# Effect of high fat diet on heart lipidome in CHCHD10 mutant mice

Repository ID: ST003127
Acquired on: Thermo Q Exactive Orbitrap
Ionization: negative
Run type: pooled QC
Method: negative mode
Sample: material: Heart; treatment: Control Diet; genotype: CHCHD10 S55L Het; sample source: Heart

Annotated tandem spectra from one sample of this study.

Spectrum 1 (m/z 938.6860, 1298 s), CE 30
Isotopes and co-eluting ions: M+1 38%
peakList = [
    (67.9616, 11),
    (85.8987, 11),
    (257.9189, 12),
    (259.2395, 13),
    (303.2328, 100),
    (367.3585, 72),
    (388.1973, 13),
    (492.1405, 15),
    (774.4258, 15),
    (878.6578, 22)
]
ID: C53H97NO10P-; most likely C52H96NO8P as [M+HCOO]-. No structure assigned. Class: Glycerophospholipids. Confidence 0.95.
Fragment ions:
  303.2328 C20H31O2-
  367.3585 C24H47O2-

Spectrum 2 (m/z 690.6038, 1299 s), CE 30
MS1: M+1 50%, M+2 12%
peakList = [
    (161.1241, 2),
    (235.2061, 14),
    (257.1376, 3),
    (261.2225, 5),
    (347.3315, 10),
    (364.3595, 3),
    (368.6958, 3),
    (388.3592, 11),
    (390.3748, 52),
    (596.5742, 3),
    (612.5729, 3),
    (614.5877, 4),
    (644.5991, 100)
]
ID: Composition C43H80NO5-; not identified further. Confidence 1.00.
Fragment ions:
  235.2061 C16H27O-
  261.2225 C18H29O-
  347.3315 C24H43O-
  388.3592 C26H46NO-
  390.3748 C26H48NO-
  614.5877 C41H76NO2- (C2H4O3 lost)
  644.5991 C42H78NO3- (CH2O2 lost)

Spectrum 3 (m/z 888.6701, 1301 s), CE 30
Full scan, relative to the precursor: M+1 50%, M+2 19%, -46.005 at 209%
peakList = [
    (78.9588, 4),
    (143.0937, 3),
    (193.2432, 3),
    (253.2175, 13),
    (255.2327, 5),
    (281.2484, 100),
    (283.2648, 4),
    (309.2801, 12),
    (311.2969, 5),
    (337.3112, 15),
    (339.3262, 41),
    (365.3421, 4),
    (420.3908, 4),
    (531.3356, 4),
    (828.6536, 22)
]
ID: Composition C49H95NO10P-; not identified further. Confidence 0.99.
Fragment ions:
  78.9588 O3P-
  253.2175 C16H29O2-
  255.2327 C16H31O2-
  281.2484 C18H33O2-
  309.2801 C20H37O2-
  337.3112 C22H41O2-
  339.3262 C22H43O2-

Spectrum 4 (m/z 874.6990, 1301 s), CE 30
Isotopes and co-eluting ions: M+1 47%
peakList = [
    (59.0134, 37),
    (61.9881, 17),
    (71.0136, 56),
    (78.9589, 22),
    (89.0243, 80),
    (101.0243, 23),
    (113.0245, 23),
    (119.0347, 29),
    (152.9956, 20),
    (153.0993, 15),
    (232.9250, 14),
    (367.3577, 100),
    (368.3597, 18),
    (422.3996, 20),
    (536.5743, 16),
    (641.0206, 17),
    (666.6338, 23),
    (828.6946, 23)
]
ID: Composition C49H96NO11-; not identified further. Confidence 0.97.
Fragment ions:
  59.0134 C2H3O2-
  71.0136 C3H3O2-
  89.0243 C3H5O3-
  101.0243 C4H5O3-
  113.0245 C5H5O3-
  119.0347 C4H7O4-
  367.3577 C24H47O2-
  422.3996 C27H52NO2-
  666.6338 C46H82O2-•
  828.6946 C48H94NO9- (CH2O2 lost)

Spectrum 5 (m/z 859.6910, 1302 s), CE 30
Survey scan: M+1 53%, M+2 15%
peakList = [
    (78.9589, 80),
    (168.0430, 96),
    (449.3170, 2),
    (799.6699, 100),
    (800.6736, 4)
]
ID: sphingomyelin; SM 42:1;O2; C47H95N2O6P; [M+HCOO]-. Sum composition; the individual chains are not resolved.
Fragment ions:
  78.9589 O3P-
  168.0430 C4H11NO4P-
  799.6699 C46H92N2O6P- (C2H4O2 lost)

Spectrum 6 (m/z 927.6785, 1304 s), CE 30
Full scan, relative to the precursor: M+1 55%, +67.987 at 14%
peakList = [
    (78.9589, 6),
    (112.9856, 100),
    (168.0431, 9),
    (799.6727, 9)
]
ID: Composition C49H97N2NaO10P-; not identified further. This ion alone may not settle the call. Confidence 0.95.
Fragment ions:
  78.9589 O3P-
  112.9856 C2H2NaO4-

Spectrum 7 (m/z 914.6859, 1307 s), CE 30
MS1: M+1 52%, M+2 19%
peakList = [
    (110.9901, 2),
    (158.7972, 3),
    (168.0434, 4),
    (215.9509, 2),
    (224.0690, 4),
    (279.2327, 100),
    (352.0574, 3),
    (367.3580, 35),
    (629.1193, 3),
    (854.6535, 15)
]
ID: Composition C51H97NO10P-; not identified further. Class: Glycerophospholipids. Confidence 0.99.
Fragment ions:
  224.0690 C7H15NO5P-
  279.2327 C18H31O2-
  367.3580 C24H47O2-

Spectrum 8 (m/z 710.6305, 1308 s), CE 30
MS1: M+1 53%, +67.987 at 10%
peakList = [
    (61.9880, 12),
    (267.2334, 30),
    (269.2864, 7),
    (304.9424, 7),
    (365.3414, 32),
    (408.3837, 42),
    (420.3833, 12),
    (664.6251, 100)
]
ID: Composition C43H84NO6-; not identified further. Class: Sphingolipids. Confidence 1.00.
Fragment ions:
  267.2334 C17H31O2-
  365.3414 C24H45O2-
  408.3837 C26H50NO2-
  420.3833 C27H50NO2-
  664.6251 C42H82NO4- (CH2O2 lost)

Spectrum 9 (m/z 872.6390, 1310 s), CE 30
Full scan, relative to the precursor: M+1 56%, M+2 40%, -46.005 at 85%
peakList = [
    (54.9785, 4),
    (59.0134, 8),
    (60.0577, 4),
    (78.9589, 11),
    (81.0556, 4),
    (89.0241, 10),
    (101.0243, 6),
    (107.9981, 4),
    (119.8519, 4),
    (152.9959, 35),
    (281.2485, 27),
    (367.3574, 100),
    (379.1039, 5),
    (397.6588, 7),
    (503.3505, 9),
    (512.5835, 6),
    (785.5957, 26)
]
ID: Composition C48H91NO10P-; not identified further. Class: Glycerophospholipids. Confidence 0.99.
Fragment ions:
  59.0134 C2H3O2-
  78.9589 O3P-
  89.0241 C3H5O3-
  101.0243 C4H5O3-
  152.9959 C3H6O5P-
  281.2485 C18H33O2-
  367.3574 C24H47O2-
  503.3505 C27H52O6P-

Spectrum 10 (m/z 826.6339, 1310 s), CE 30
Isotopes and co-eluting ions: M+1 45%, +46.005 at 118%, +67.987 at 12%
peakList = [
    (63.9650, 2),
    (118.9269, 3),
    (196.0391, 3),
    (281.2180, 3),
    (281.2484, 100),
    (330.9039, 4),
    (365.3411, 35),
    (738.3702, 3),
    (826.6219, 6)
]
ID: Fragments are those of a phosphatidylethanolamine. Mass fits PE 18:1_24:1, C47H90NO8P, as [M-H]-.
Fragment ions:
  281.2484 C18H33O2-
  365.3411 C24H45O2-

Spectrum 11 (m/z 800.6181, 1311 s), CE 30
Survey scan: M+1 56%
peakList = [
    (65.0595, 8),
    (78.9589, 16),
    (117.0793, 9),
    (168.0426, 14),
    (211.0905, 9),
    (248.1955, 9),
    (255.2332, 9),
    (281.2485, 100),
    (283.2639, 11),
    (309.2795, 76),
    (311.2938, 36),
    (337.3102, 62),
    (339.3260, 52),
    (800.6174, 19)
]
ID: C45H87NO8P-; most likely C45H88NO8P as [M-H]-. No structure assigned. Class: Glycerophospholipids. Confidence 0.97.
Fragment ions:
  78.9589 O3P-
  168.0426 C4H11NO4P-
  255.2332 C16H31O2-
  281.2485 C18H33O2-
  283.2639 C18H35O2-
  309.2795 C20H37O2-
  337.3102 C22H41O2-
  339.3260 C22H43O2-
  800.6174 C45H87NO8P- (precursor)

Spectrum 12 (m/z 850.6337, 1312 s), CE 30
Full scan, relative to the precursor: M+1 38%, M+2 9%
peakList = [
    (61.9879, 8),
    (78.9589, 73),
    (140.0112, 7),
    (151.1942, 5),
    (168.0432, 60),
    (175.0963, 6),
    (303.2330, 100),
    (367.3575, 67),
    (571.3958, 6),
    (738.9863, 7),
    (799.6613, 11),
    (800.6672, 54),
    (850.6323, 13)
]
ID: Level 3: PE 20:4_24:0 | C49H90NO8P | [M-H]-. Double-bond positions are not determined.
Fragment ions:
  78.9589 O3P-
  140.0112 C2H7NO4P-
  168.0432 C4H11NO4P-
  303.2330 C20H31O2-
  367.3575 C24H47O2-
  850.6323 C49H89NO8P- (precursor)

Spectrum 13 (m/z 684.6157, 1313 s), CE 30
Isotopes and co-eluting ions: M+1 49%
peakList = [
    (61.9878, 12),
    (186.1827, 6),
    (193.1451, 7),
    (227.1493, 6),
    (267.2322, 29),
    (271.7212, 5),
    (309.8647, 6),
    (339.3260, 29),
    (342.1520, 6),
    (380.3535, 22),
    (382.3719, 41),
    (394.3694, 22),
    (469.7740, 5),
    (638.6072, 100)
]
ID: Composition C41H82NO6-; not identified further. Confidence 1.00.
Fragment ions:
  193.1451 C9H21O4-
  267.2322 C17H31O2-
  339.3260 C22H43O2-
  380.3535 C24H46NO2-
  394.3694 C25H48NO2-
  638.6072 C40H80NO4- (CH2O2 lost)

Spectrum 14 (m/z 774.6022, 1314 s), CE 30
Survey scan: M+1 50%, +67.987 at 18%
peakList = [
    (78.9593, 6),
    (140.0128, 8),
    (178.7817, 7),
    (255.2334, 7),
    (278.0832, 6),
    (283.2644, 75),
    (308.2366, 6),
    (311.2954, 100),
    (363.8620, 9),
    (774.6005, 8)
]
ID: phosphatidylethanolamine; PE 18:0_20:0; C43H86NO8P; [M-H]-. Branching and the place of the chain on the backbone are not determined.
Fragment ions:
  78.9593 O3P-
  255.2334 C16H31O2-
  283.2644 C18H35O2-
  308.2366 C15H35NO3P-
  311.2954 C20H39O2-
  774.6005 C43H85NO8P- (precursor)

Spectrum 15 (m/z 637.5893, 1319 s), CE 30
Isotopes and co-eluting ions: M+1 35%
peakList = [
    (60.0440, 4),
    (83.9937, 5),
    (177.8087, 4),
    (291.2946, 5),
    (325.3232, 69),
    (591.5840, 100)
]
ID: Composition C39H77N2O4-; not identified further. Confidence 0.96.
Fragment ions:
  325.3232 C20H41N2O-
  591.5840 C38H75N2O2- (CH2O2 lost)

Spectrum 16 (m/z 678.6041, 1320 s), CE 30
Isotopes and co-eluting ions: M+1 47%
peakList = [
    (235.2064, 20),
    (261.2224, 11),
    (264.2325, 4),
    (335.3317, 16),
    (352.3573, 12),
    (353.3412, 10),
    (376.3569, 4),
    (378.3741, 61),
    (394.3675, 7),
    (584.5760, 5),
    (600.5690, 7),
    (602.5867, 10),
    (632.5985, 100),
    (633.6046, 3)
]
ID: Composition C42H80NO5-; not identified further. Confidence 1.00.
Fragment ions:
  235.2064 C16H27O-
  261.2224 C18H29O-
  264.2325 C17H30NO-
  335.3317 C23H43O-
  352.3573 C23H46NO-
  353.3412 C23H45O2-
  378.3741 C25H48NO-
  394.3675 C25H48NO2-
  584.5760 C40H74NO- (C2H6O4 lost)
  602.5867 C40H76NO2- (C2H4O3 lost)
  632.5985 C41H78NO3- (CH2O2 lost)

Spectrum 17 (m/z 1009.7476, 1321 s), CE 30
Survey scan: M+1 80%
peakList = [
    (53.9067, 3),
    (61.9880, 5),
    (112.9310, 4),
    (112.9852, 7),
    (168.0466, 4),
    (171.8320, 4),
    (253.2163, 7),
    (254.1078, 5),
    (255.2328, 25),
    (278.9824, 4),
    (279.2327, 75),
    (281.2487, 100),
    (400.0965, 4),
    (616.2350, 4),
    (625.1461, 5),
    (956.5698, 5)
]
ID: C58H106O11P-; most likely C58H107O11P as [M-H]-. No structure assigned. Class: Glycerophospholipids. Confidence 0.95.
Fragment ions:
  253.2163 C16H29O2-
  255.2328 C16H31O2-
  279.2327 C18H31O2-
  281.2487 C18H33O2-
Possible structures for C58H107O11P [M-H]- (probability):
  0.30 CCCCCC=CCC=CCCCCCCCC(=O)OC(COC(=O)CCCCCCCC=CCCCCCCCC)COP(=O)(O)OCC(CO)OC(=O)CCCCCCCCCCCCCCC
  0.07 CCCCCC=CCC=CCCCCCCCC(=O)OC(CO)COP(=O)(O)OCC(COC(=O)CCCCCCCCCCCCCCC)OC(=O)CCCCCCCC=CCCCCCCCC (in silico)
  0.63 something else

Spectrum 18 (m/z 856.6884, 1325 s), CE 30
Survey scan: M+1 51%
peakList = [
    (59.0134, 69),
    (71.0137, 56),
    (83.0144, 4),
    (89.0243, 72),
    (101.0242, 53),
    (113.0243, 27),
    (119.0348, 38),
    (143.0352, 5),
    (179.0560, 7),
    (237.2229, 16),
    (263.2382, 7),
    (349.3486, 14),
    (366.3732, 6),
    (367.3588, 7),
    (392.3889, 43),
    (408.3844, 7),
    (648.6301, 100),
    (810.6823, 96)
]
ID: Composition C49H94NO10-; not identified further. Confidence 0.99.
Fragment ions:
  59.0134 C2H3O2-
  71.0137 C3H3O2-
  83.0144 C4H3O2-
  89.0243 C3H5O3-
  101.0242 C4H5O3-
  113.0243 C5H5O3-
  119.0348 C4H7O4-
  143.0352 C6H7O4-
  179.0560 C6H11O6-
  237.2229 C16H29O-
  263.2382 C18H31O-
  366.3732 C24H48NO-
  367.3588 C24H47O2-
  392.3889 C26H50NO-
  408.3844 C26H50NO2-
  648.6301 C42H82NO3-
  810.6823 C48H92NO8- (CH2O2 lost)

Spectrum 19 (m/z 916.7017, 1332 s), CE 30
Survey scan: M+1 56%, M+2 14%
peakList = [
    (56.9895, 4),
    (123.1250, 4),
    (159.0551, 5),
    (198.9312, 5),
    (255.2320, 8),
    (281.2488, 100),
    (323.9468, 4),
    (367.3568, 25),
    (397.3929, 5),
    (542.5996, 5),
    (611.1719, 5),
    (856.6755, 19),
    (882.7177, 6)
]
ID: [M+HCOO]- of PC 18:1_24:0, C50H98NO8P (rule-based lipid annotation). Double-bond positions are not determined.
Fragment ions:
  255.2320 C16H31O2-
  281.2488 C18H33O2-
  367.3568 C24H47O2-

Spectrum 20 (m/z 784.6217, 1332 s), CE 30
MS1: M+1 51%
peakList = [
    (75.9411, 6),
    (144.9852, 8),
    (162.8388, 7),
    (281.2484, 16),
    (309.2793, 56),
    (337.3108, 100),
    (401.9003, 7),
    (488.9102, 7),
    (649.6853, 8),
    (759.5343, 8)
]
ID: C45H87NO7P-; most likely C45H88NO7P as [M-H]-. No structure assigned. Confidence 0.93.
Fragment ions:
  281.2484 C18H33O2-
  309.2793 C20H37O2-
  337.3108 C22H41O2-

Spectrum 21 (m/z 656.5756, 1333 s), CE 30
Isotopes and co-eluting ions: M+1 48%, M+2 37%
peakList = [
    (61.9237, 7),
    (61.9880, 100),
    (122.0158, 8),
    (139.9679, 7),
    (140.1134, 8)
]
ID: Composition C40H79ClNO3-; not identified further. Class: Sphingolipids. This ion alone may not settle the call. Confidence 0.95.

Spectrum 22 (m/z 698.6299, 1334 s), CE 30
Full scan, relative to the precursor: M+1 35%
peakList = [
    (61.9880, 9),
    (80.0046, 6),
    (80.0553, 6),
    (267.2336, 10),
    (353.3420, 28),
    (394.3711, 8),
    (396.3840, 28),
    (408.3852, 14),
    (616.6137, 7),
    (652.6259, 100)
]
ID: Composition C42H84NO6-; not identified further. Class: Sphingolipids. Confidence 1.00.
Fragment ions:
  267.2336 C17H31O2-
  353.3420 C23H45O2-
  396.3840 C25H50NO2-
  408.3852 C26H50NO2-
  652.6259 C41H82NO4- (CH2O2 lost)

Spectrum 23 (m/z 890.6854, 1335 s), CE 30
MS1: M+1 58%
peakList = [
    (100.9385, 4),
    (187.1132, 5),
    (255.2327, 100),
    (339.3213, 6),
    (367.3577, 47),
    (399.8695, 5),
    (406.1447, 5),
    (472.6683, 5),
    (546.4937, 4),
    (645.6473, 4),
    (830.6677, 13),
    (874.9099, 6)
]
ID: Lipid: PC 16:0_24:0 (C48H96NO8P, [M+HCOO]-). Branching and the place of the chain on the backbone are not determined.
Fragment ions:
  187.1132 C13H15O-
  255.2327 C16H31O2-
  367.3577 C24H47O2-

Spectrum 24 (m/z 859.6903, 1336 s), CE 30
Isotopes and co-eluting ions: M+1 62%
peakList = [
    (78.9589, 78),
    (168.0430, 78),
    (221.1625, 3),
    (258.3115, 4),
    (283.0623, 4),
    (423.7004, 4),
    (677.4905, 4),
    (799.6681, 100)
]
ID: SM 42:1;O2, C47H95N2O6P, [M+HCOO]-; sphingomyelin by its class-specific fragments. Only the total of carbons and double bonds is known.
Fragment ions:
  78.9589 O3P-
  168.0430 C4H11NO4P-
  799.6681 C46H92N2O6P- (C2H4O2 lost)

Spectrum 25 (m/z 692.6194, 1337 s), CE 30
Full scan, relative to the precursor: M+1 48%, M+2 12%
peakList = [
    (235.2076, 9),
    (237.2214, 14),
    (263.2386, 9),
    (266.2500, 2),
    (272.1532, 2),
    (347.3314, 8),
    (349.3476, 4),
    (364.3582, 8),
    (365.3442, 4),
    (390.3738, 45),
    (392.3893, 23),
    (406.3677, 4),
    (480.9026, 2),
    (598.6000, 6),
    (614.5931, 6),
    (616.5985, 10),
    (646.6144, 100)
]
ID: Composition C43H82NO5-; not identified further. Confidence 1.00.
Fragment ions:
  237.2214 C16H29O-
  263.2386 C18H31O-
  347.3314 C24H43O-
  364.3582 C24H46NO-
  390.3738 C26H48NO-
  392.3893 C26H50NO-
  406.3677 C26H48NO2-
  646.6144 C42H80NO3- (CH2O2 lost)

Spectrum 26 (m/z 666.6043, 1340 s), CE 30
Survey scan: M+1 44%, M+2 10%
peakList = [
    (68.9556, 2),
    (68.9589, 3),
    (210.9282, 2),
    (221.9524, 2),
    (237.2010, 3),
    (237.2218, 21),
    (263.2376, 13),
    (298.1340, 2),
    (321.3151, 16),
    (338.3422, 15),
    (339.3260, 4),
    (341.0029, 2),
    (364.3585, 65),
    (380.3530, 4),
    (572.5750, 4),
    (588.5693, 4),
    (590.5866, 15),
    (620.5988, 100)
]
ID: Composition C41H80NO5-; not identified further. Class: Sphingolipids. Confidence 1.00.
Fragment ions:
  237.2218 C16H29O-
  263.2376 C18H31O-
  321.3151 C22H41O-
  338.3422 C22H44NO-
  339.3260 C22H43O2-
  364.3585 C24H46NO-
  590.5866 C39H76NO2- (C2H4O3 lost)
  620.5988 C40H78NO3- (CH2O2 lost)

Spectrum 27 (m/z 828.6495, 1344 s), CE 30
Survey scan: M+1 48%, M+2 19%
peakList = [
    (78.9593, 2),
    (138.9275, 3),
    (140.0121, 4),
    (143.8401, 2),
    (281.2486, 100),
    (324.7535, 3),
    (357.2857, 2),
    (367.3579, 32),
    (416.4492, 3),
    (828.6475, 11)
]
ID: Head-group and chain ions give phosphatidylethanolamine: PE 18:1_24:0, C47H92NO8P, [M-H]-.
Fragment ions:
  281.2486 C18H33O2-
  367.3579 C24H47O2-
  828.6475 C47H91NO8P- (precursor)

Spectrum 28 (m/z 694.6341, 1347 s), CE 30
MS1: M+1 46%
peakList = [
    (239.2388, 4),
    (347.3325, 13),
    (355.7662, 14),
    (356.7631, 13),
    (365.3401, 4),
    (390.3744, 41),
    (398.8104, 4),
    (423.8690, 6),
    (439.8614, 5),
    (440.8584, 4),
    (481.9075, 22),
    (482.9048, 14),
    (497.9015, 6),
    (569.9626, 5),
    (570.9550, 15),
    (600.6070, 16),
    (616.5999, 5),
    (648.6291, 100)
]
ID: Composition C43H84NO5-; not identified further. Class: Sphingolipids. Confidence 0.97.
Fragment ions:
  239.2388 C16H31O-
  347.3325 C24H43O-
  390.3744 C26H48NO-
  600.6070 C41H78NO- (C2H6O4 lost)
  648.6291 C42H82NO3- (CH2O2 lost)

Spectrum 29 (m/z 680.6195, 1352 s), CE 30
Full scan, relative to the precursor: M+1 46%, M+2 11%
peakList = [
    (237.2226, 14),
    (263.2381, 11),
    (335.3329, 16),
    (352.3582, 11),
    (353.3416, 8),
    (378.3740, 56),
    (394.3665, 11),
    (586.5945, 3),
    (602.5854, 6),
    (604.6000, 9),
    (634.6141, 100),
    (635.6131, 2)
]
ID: Composition C42H82NO5-; not identified further. Class: Sphingolipids. Confidence 1.00.
Fragment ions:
  237.2226 C16H29O-
  263.2381 C18H31O-
  352.3582 C23H46NO-
  353.3416 C23H45O2-
  378.3740 C25H48NO-
  634.6141 C41H80NO3- (CH2O2 lost)
